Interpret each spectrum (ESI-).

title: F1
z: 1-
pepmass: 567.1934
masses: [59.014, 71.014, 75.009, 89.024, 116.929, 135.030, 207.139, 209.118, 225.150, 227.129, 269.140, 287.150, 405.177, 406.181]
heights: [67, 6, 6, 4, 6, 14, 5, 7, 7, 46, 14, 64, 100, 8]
ion: ["C2H3O2-", "C3H3O2-", "C2H3O3-", "C3H5O3-", null, "C4H7O5-", "C13H19O2-", "C12H17O3-", "C13H21O3-", "C12H19O4-", "C14H21O5-", "C14H23O6-", "C18H29O10-", null]
-> Tentative composition C23H35O16-. Confidence 0.79. Energy setting: 27.5.

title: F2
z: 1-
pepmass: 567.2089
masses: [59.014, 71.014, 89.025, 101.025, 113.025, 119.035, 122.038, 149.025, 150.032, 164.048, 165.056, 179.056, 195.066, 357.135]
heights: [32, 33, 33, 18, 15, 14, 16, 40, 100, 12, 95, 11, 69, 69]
ion: ["C2H3O2-", "C3H3O2-", "C3H5O3-", "C4H5O3-", "C5H5O3-", "C4H7O4-", "C7H6O2-•", "C8H5O3-", "C8H6O3-•", "C9H8O3-•", "C9H9O3-", "C6H11O6-", "C10H11O4-", "C20H21O6-"]
-> The ion is C27H35O13-. Confidence 1.00. Energy setting: 27.5.

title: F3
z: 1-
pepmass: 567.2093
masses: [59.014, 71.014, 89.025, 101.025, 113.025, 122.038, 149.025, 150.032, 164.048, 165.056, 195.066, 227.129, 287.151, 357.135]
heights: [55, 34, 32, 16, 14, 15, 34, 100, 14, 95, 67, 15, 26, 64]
ion: ["C2H3O2-", "C3H3O2-", "C3H5O3-", "C4H5O3-", "C5H5O3-", "C7H6O2-•", "C8H5O3-", "C8H6O3-•", "C9H8O3-•", "C9H9O3-", "C10H11O4-", "C12H19O4-", "C14H23O6-", "C20H21O6-"]
-> The ion is C27H35O13-. Confidence 1.00. Energy setting: 27.5.

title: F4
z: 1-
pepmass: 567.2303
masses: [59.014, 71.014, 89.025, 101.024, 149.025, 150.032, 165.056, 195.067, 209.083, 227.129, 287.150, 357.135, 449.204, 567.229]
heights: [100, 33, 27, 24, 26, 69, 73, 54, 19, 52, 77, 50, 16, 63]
ion: ["C2H3O2-", "C3H3O2-", "C3H5O3-", "C4H5O3-", "C8H5O3-", "C8H6O3-•", "C9H9O3-", "C10H11O4-", "C11H13O4-", "C12H19O4-", "C14H23O6-", null, "C20H33O11-", "C24H39O15- (precursor)"]
-> Tentative composition C24H39O15-. Confidence 0.64. Energy setting: 27.5.

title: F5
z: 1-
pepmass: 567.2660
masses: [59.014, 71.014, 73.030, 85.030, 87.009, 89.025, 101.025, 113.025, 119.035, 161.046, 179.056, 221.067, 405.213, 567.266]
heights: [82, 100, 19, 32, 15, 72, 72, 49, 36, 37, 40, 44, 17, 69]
ion: ["C2H3O2-", "C3H3O2-", "C3H5O2-", "C4H5O2-", "C3H3O3-", "C3H5O3-", "C4H5O3-", "C5H5O3-", "C4H7O4-", "C6H9O5-", "C6H11O6-", "C8H13O7-", "C19H33O9-", "C25H43O14- (precursor)"]
-> Likely formula C25H44O14 ([M-H]-, ion C25H43O14-). Confidence 0.96. Energy setting: 27.5.

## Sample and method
Species named by the depositors: Platycodon grandiflorus
Acquired on: Q Exactive
Data set: Reference metabolome of Platycodon grandiflorus, several tissues, redundant spectra removed
